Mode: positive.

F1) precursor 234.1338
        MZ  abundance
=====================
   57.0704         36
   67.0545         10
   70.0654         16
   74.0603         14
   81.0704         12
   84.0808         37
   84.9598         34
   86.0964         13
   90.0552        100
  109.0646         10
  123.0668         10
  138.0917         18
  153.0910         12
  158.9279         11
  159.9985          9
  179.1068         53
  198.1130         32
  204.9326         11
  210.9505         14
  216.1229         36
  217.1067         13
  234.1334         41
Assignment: Ion formula C10H20NO5+; adduct and structure open. It comes off at 1.4 min.
Peaks:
57.0704 C4H9+
67.0545 C5H7+
70.0654 C4H8N+
74.0603 C3H8NO+
81.0704 C6H9+
84.0808 C5H10N+
86.0964 C5H12N+
90.0552 C3H8NO2+
109.0646 C7H9O+
138.0917 C8H12NO+
153.0910 C9H13O2+
198.1130 C10H16NO3+
216.1229 C10H18NO4+
217.1067 C10H17O5+
234.1334 C10H20NO5+ (precursor)

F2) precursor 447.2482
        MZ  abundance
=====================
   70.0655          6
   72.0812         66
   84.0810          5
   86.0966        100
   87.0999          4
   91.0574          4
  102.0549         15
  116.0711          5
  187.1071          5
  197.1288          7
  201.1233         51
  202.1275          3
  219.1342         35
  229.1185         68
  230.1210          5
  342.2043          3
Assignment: Likely formula C19H34N4O8 ([M+H]+, ion C19H35N4O8+). It comes off at 1.4 min.
Possible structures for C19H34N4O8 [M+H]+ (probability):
CC(C)CC(NC(=O)C(CO)NC(=O)C(CCC(=O)O)NC(=O)C(N)C(C)C)C(=O)O (in silico) 19%
something else 81%
Peaks:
70.0655 C4H8N+
72.0812 C4H10N+
84.0810 C5H10N+
86.0966 C5H12N+
102.0549 C4H8NO2+
116.0711 C5H10NO2+
187.1071 C8H15N2O3+
197.1288 C10H17N2O2+
201.1233 C9H17N2O3+
219.1342 C9H19N2O4+
229.1185 C10H17N2O4+

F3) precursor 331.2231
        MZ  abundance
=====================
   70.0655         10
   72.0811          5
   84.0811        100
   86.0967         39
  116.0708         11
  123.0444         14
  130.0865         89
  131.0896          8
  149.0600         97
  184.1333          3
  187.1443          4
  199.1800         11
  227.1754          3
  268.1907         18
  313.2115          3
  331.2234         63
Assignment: Likely formula C16H30N2O5 ([M+H]+, ion C16H31N2O5+). It comes off at 1.4 min.
Possible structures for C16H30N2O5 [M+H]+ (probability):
NC(CCCCNC(=O)CCCCCCCCC(=O)O)C(=O)O (in silico) 12%
NCCCCC(NC(=O)CCCCCCCCC(=O)O)C(=O)O (in silico) 7%
something else 81%
Peaks:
70.0655 C4H8N+
72.0811 C4H10N+
84.0811 C5H10N+
86.0967 C5H12N+
116.0708 C5H10NO2+
123.0444 C7H7O2+
130.0865 C6H12NO2+
149.0600 C9H9O2+
187.1443 C9H19N2O2+
199.1800 C11H23N2O+
268.1907 C15H26NO3+
331.2234 C16H31N2O5+ (precursor)

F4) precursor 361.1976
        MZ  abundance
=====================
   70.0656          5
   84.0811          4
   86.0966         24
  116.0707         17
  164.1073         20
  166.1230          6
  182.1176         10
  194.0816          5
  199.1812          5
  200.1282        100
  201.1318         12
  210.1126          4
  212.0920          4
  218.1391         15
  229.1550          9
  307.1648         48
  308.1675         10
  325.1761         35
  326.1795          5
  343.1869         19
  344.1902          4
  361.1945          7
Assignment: Likely formula C16H28N2O7 ([M+H]+, ion C16H29N2O7+). It comes off at 1.5 min.
Peaks:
70.0656 C4H8N+
86.0966 C5H12N+
116.0707 C5H10NO2+
164.1073 C10H14NO+
166.1230 C10H16NO+
182.1176 C10H16NO2+
194.0816 C10H12NO3+
199.1812 C11H23N2O+
200.1282 C10H18NO3+
218.1391 C10H20NO4+
229.1550 C11H21N2O3+
307.1648 C16H23N2O4+
325.1761 C16H25N2O5+
343.1869 C16H27N2O6+
361.1945 C16H29N2O7+ (precursor)

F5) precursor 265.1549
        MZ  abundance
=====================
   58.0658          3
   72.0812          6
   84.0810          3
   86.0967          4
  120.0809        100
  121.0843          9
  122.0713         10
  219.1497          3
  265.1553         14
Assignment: Putatively Phenylalanylvaline (C14H20N2O3, [M+H]+): c1cccc(CC(N)C(=O)NC(C(=O)O)C(C)C)c1. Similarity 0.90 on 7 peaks. It comes off at 1.5 min.
Peaks:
72.0812 C4H10N+ valine immonium
84.0810 C5H10N+
86.0967 C5H12N+
120.0809 C8H10N+ phenylalanine immonium
219.1497 C13H19N2O+
265.1553 C14H21N2O3+ (precursor)

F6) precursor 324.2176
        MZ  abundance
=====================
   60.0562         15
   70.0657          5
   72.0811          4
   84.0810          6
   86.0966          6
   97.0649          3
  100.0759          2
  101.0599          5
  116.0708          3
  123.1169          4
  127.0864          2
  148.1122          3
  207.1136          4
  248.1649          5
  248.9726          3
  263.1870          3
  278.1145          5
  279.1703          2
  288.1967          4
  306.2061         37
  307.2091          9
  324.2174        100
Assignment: Likely formula C18H29NO4 ([M+H]+, ion C18H30NO4+). It comes off at 1.6 min.
Peaks:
70.0657 C4H8N+
72.0811 C4H10N+
84.0810 C5H10N+
86.0966 C5H12N+
97.0649 C6H9O+
100.0759 C5H10NO+
101.0599 C5H9O2+
116.0708 C5H10NO2+
123.1169 C9H15+
148.1122 C10H14N+
248.1649 C15H22NO2+
288.1967 C18H26NO2+
306.2061 C18H28NO3+
324.2174 C18H30NO4+ (precursor)

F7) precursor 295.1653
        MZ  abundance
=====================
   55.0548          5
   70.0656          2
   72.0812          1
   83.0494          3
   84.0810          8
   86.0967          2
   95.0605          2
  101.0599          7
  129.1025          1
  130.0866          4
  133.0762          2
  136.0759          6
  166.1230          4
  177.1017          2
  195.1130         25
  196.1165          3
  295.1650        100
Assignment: Ion formula C15H23N2O4+; adduct and structure open. It comes off at 1.7 min.
Peaks:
55.0548 C4H7+
70.0656 C4H8N+
83.0494 C5H7O+
84.0810 C5H10N+
86.0967 C5H12N+
95.0605 C5H7N2+
101.0599 C5H9O2+
130.0866 C6H12NO2+
133.0762 C8H9N2+
136.0759 C8H10NO+
166.1230 C10H16NO+
177.1017 C10H13N2O+
195.1130 C10H15N2O2+
295.1650 C15H23N2O4+ (precursor)

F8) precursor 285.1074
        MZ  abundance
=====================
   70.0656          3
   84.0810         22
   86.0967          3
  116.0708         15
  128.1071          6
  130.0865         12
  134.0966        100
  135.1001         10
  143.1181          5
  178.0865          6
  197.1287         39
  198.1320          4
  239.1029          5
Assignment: C12H17N2O6+ fits the precursor and fragments; [M+H]+ of C12H16N2O6. Structure not assigned. It comes off at 1.7 min.
Peaks:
84.0810 C5H10N+
116.0708 C5H10NO2+
128.1071 C7H14NO+
130.0865 C6H12NO2+
134.0966 C9H12N+
178.0865 C10H12NO2+
197.1287 C10H17N2O2+
239.1029 C11H15N2O4+

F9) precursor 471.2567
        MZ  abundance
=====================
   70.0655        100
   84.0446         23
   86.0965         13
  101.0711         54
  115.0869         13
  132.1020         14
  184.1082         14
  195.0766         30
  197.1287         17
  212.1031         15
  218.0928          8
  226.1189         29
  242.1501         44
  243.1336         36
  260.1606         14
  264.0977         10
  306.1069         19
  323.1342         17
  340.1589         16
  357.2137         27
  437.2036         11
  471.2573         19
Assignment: Likely formula C20H34N6O7 ([M+H]+, ion C20H35N6O7+). It comes off at 1.7 min.
Possible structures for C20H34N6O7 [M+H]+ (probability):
CC(C)CC(NC(=O)C(CCC(N)=O)NC(=O)C1CCCN1C(=O)C(N)CC(N)=O)C(=O)O (in silico) 9%
CCC(C)C(NC(=O)C(CCC(N)=O)NC(=O)C1CCCN1C(=O)C(N)CC(N)=O)C(=O)O (in silico) 4%
something else 87%
Peaks:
70.0655 C4H8N+
84.0446 C4H6NO+
86.0965 C5H12N+
101.0711 C4H9N2O+
115.0869 C5H11N2O+
132.1020 C6H14NO2+
184.1082 C8H14N3O2+
195.0766 C9H11N2O3+
197.1287 C10H17N2O2+
212.1031 C9H14N3O3+
218.0928 C11H12N3O2+
226.1189 C10H16N3O3+
242.1501 C11H20N3O3+
243.1336 C11H19N2O4+
260.1606 C11H22N3O4+
264.0977 C12H14N3O4+
323.1342 C14H19N4O5+
357.2137 C16H29N4O5+
471.2573 C20H35N6O7+ (precursor)

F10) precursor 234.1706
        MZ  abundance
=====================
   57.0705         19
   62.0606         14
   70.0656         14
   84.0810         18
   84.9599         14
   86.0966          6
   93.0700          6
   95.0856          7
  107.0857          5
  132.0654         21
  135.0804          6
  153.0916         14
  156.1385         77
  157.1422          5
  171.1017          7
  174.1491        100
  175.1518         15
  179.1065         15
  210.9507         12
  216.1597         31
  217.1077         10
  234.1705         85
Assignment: Ion formula C11H24NO4+; adduct and structure open. It comes off at 1.8 min.
Peaks:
57.0705 C4H9+
62.0606 C2H8NO+
70.0656 C4H8N+
84.0810 C5H10N+
86.0966 C5H12N+
93.0700 C7H9+
95.0856 C7H11+
107.0857 C8H11+
132.0654 C5H10NO3+
135.0804 C9H11O+
153.0916 C9H13O2+
156.1385 C9H18NO+
171.1017 C9H15O3+
174.1491 C9H20NO2+
216.1597 C11H22NO3+
234.1705 C11H24NO4+ (precursor)

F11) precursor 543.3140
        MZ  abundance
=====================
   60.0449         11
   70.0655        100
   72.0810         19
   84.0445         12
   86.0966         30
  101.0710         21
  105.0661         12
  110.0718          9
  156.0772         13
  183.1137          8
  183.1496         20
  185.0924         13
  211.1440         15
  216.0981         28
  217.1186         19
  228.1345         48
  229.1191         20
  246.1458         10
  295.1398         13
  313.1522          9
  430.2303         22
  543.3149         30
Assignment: Likely formula C24H42N6O8 ([M+H]+, ion C24H43N6O8+). It comes off at 1.9 min.
Peaks:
60.0449 C2H6NO+
70.0655 C4H8N+
72.0810 C4H10N+
84.0445 C4H6NO+
86.0966 C5H12N+
101.0710 C4H9N2O+
105.0661 C3H9N2O2+
110.0718 C5H8N3+
156.0772 C6H10N3O2+
183.1137 C9H15N2O2+
183.1496 C10H19N2O+
185.0924 C8H13N2O3+
211.1440 C11H19N2O2+
216.0981 C8H14N3O4+
228.1345 C10H18N3O3+
246.1458 C10H20N3O4+
313.1522 C13H21N4O5+
430.2303 C18H32N5O7+
543.3149 C24H43N6O8+ (precursor)

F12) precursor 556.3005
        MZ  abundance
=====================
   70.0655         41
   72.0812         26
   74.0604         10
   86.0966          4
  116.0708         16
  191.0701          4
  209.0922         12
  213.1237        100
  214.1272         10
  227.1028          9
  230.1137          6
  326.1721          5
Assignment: Likely formula C25H41N5O9 ([M+H]+, ion C25H42N5O9+). It comes off at 1.9 min.
Possible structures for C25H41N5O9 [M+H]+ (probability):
CC(=O)NC(C(=O)NC(C(=O)NC(C(=O)N1CCCC1C(=O)N1CCCC1C(=O)O)C(C)C)C(C)O)C(C)O (in silico) 20%
something else 80%
Peaks:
70.0655 C4H8N+
72.0812 C4H10N+
74.0604 C3H8NO+
86.0966 C5H12N+
116.0708 C5H10NO2+
209.0922 C10H13N2O3+
213.1237 C10H17N2O3+
227.1028 C10H15N2O4+
230.1137 C9H16N3O4+
326.1721 C15H24N3O5+

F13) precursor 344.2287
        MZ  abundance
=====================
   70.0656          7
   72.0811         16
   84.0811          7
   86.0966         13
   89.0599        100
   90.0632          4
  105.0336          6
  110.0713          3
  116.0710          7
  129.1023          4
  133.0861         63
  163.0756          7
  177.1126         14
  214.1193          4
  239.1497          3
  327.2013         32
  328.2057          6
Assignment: heptaethylene glycol, OCCOCCOCCOCCOCCOCCOCCO; C14H30O8, [M+NH4]+. No standard was run. It comes off at 1.9 min.
Possible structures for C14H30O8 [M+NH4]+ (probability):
heptaethylene glycol, OCCOCCOCCOCCOCCOCCOCCO 94%
something else 6%
Peaks:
89.0599 C4H9O2+ (*CCOCCO)
105.0336 C7H5O+
133.0861 C6H13O3+ (*CCOCCOCCO)
163.0756 C10H11O2+
177.1126 C8H17O4+ (*CCOCCOCCOCCO)
327.2013 C14H31O8+

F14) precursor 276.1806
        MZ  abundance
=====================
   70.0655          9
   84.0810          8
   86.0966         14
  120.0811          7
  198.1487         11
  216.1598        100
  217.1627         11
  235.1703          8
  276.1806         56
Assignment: Likely formula C13H25NO5 ([M+H]+, ion C13H26NO5+). It comes off at 1.9 min.
Peaks:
70.0655 C4H8N+
84.0810 C5H10N+
86.0966 C5H12N+
120.0811 C8H10N+
198.1487 C11H20NO2+
216.1598 C11H22NO3+
276.1806 C13H26NO5+ (precursor)

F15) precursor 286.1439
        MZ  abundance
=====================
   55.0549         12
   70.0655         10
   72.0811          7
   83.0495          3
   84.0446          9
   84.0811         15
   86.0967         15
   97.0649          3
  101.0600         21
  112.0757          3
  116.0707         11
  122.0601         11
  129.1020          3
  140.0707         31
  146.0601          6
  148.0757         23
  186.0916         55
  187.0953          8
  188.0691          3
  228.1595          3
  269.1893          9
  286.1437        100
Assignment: Ion formula C17H20NO3+; adduct and structure open. It comes off at 1.9 min.
Peaks:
55.0549 C4H7+
70.0655 C4H8N+
72.0811 C4H10N+
83.0495 C5H7O+
84.0446 C4H6NO+
84.0811 C5H10N+
86.0967 C5H12N+
97.0649 C6H9O+
101.0600 C5H9O2+
112.0757 C6H10NO+
116.0707 C5H10NO2+
122.0601 C7H8NO+
140.0707 C7H10NO2+
146.0601 C9H8NO+
148.0757 C9H10NO+
186.0916 C12H12NO+
286.1437 C17H20NO3+ (precursor)

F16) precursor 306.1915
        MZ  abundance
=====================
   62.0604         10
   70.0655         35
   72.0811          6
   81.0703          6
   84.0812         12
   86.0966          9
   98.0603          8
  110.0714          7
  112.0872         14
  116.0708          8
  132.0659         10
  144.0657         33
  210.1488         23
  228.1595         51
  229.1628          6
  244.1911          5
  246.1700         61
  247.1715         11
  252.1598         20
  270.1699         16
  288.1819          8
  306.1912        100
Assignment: Likely formula C14H27NO6 ([M+H]+, ion C14H28NO6+). It comes off at 1.9 min.
Peaks:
62.0604 C2H8NO+
70.0655 C4H8N+
72.0811 C4H10N+
81.0703 C6H9+
84.0812 C5H10N+
86.0966 C5H12N+
98.0603 C5H8NO+
116.0708 C5H10NO2+
132.0659 C5H10NO3+
144.0657 C6H10NO3+
210.1488 C12H20NO2+
228.1595 C12H22NO3+
244.1911 C13H26NO3+
246.1700 C12H24NO4+
252.1598 C14H22NO3+
270.1699 C14H24NO4+
288.1819 C14H26NO5+
306.1912 C14H28NO6+ (precursor)

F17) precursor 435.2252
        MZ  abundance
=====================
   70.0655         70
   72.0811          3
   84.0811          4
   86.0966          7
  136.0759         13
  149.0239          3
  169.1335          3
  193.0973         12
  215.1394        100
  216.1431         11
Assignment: Likely formula C21H30N4O6 ([M+H]+, ion C21H31N4O6+). It comes off at 2.0 min.
Possible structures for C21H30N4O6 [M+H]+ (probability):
CC(C)C(NC(=O)C1CCCN1C(=O)C(Cc1ccc(O)cc1)NC(=O)CN)C(=O)O (in silico) 21%
something else 79%
Peaks:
70.0655 C4H8N+
86.0966 C5H12N+
136.0759 C8H10NO+
193.0973 C10H13N2O2+
215.1394 C10H19N2O3+

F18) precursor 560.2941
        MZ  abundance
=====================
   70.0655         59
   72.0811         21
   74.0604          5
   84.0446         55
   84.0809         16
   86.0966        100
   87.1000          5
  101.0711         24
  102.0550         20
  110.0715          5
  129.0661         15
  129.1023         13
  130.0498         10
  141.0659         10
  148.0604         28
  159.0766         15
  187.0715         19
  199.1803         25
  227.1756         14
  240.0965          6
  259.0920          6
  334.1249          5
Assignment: Likely formula C24H41N5O10 ([M+H]+, ion C24H42N5O10+). It comes off at 2.0 min.
Peaks:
70.0655 C4H8N+
72.0811 C4H10N+
74.0604 C3H8NO+
84.0446 C4H6NO+
84.0809 C5H10N+
86.0966 C5H12N+
101.0711 C4H9N2O+
102.0550 C4H8NO2+
110.0715 C5H8N3+
129.0661 C5H9N2O2+
129.1023 C6H13N2O+
130.0498 C5H8NO3+
141.0659 C6H9N2O2+
148.0604 C5H10NO4+
159.0766 C6H11N2O3+
187.0715 C7H11N2O4+
199.1803 C11H23N2O+
227.1756 C12H23N2O2+
259.0920 C10H15N2O6+
334.1249 C12H20N3O8+

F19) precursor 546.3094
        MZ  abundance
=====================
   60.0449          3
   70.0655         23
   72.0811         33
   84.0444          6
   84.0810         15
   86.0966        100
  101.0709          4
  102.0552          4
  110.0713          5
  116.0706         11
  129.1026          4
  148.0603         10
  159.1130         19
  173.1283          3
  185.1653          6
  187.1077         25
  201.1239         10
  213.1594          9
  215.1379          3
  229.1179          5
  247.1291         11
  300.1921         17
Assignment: Likely formula C24H43N5O9 ([M+H]+, ion C24H44N5O9+). Class: Carboxylic acids and derivatives. It comes off at 2.0 min.
Peaks:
70.0655 C4H8N+
72.0811 C4H10N+
84.0444 C4H6NO+
84.0810 C5H10N+
86.0966 C5H12N+
101.0709 C4H9N2O+
110.0713 C5H8N3+
116.0706 C5H10NO2+
129.1026 C6H13N2O+
148.0603 C5H10NO4+
159.1130 C7H15N2O2+
185.1653 C10H21N2O+
187.1077 C8H15N2O3+
201.1239 C9H17N2O3+
213.1594 C11H21N2O2+
229.1179 C10H17N2O4+
247.1291 C10H19N2O5+
300.1921 C14H26N3O4+

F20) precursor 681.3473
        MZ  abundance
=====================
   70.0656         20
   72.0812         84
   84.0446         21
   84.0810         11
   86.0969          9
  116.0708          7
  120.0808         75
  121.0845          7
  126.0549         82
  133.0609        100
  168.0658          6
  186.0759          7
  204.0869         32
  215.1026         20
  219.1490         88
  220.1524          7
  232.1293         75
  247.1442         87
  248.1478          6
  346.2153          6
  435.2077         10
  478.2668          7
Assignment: Likely formula C31H48N6O11 ([M+H]+, ion C31H49N6O11+). It comes off at 2.0 min.
Possible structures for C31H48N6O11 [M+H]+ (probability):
CC(=O)NC1C(NC(=O)CC(NC(=O)C(NC(=O)C(NC(=O)C(N)Cc2ccccc2)C(C)C)C(C)C)C(=O)O)OC(CO)C(O)C1O (in silico) 22%
something else 78%
Peaks:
70.0656 C4H8N+
72.0812 C4H10N+
84.0446 C4H6NO+
84.0810 C5H10N+
86.0969 C5H12N+
116.0708 C5H10NO2+
120.0808 C8H10N+
126.0549 C6H8NO2+
133.0609 C4H9N2O3+
168.0658 C8H10NO3+
186.0759 C8H12NO4+
204.0869 C8H14NO5+
215.1026 C9H15N2O4+
219.1490 C13H19N2O+
232.1293 C9H18N3O4+
247.1442 C14H19N2O2+
478.2668 C23H36N5O6+

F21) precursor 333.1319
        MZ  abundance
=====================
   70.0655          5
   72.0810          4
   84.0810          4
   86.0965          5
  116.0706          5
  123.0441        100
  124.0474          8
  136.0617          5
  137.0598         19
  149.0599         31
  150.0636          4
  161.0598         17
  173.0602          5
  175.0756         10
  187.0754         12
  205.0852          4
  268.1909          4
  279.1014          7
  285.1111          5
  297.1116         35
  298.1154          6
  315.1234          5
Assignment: Ion formula C18H21O6+; adduct and structure open. It comes off at 2.0 min.
Peaks:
123.0441 C7H7O2+
137.0598 C8H9O2+
149.0599 C9H9O2+
161.0598 C10H9O2+
173.0602 C11H9O2+
175.0756 C11H11O2+
187.0754 C12H11O2+
279.1014 C18H15O3+
285.1111 C17H17O4+
297.1116 C18H17O4+
315.1234 C18H19O5+

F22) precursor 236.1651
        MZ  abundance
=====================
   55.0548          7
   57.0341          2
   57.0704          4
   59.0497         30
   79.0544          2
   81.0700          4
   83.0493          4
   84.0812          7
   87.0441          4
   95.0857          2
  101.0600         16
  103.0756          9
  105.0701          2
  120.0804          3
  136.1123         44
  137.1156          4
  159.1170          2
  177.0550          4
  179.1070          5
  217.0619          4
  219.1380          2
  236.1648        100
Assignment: Ion formula C14H22NO2+; adduct and structure open. It comes off at 2.1 min.
Peaks:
55.0548 C4H7+
57.0341 C3H5O+
57.0704 C4H9+
59.0497 C3H7O+
79.0544 C6H7+
81.0700 C6H9+
83.0493 C5H7O+
84.0812 C5H10N+
87.0441 C4H7O2+
95.0857 C7H11+
101.0600 C5H9O2+
103.0756 C5H11O2+
120.0804 C8H10N+
136.1123 C9H14N+
159.1170 C12H15+
179.1070 C11H15O2+
219.1380 C14H19O2+
236.1648 C14H22NO2+ (precursor)

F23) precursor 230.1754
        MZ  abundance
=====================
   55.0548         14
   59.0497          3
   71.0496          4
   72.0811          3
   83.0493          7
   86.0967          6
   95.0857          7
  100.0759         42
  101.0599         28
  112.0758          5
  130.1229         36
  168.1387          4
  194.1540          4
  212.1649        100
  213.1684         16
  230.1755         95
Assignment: Ion formula C12H24NO3+; adduct and structure open. It comes off at 2.2 min.
Peaks:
55.0548 C4H7+
83.0493 C5H7O+
86.0967 C5H12N+
95.0857 C7H11+
100.0759 C5H10NO+
101.0599 C5H9O2+
112.0758 C6H10NO+
130.1229 C7H16NO+
194.1540 C12H20NO+
212.1649 C12H22NO2+
230.1755 C12H24NO3+ (precursor)

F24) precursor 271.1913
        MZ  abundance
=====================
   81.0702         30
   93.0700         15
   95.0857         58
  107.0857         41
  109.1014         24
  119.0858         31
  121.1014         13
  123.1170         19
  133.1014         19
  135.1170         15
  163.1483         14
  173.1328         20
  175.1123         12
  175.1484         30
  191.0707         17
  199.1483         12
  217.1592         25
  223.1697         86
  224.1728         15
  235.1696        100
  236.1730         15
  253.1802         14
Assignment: Likely formula C15H26O4 ([M+H]+, ion C15H27O4+). It comes off at 2.2 min.
Possible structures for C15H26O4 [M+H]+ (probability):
CC1CCC2C(C)(C)CC(C)(CO)C2(O)C1C(=O)O 5%
CC1(CO)C(O)CCC2(C)C1CCCC21OCCO1 5%
something else 90%
Peaks:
81.0702 C6H9+
93.0700 C7H9+
95.0857 C7H11+
107.0857 C8H11+
109.1014 C8H13+
119.0858 C9H11+
121.1014 C9H13+
123.1170 C9H15+
133.1014 C10H13+
135.1170 C10H15+
163.1483 C12H19+
173.1328 C13H17+
175.1123 C12H15O+
175.1484 C13H19+
199.1483 C15H19+
217.1592 C15H21O+
223.1697 C14H23O2+
235.1696 C15H23O2+
253.1802 C15H25O3+

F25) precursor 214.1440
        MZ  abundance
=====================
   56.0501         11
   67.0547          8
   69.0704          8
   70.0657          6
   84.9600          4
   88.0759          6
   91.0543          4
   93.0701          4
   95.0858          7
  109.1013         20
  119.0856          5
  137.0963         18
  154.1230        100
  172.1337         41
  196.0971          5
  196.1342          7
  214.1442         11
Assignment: Ion formula C11H20NO3+; adduct and structure open. It comes off at 2.2 min.
Peaks:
56.0501 C3H6N+
67.0547 C5H7+
69.0704 C5H9+
70.0657 C4H8N+
88.0759 C4H10NO+
91.0543 C7H7+
93.0701 C7H9+
95.0858 C7H11+
109.1013 C8H13+
119.0856 C9H11+
137.0963 C9H13O+
154.1230 C9H16NO+
172.1337 C9H18NO2+
196.1342 C11H18NO2+
214.1442 C11H20NO3+ (precursor)

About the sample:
Species: Mus musculus
Acquired on: Q Exactive
Preparation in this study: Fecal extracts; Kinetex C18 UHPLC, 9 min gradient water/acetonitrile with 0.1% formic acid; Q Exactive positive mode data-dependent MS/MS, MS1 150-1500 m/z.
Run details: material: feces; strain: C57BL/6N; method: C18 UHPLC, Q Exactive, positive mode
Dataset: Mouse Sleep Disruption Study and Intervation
Tags: Sleep Disruption
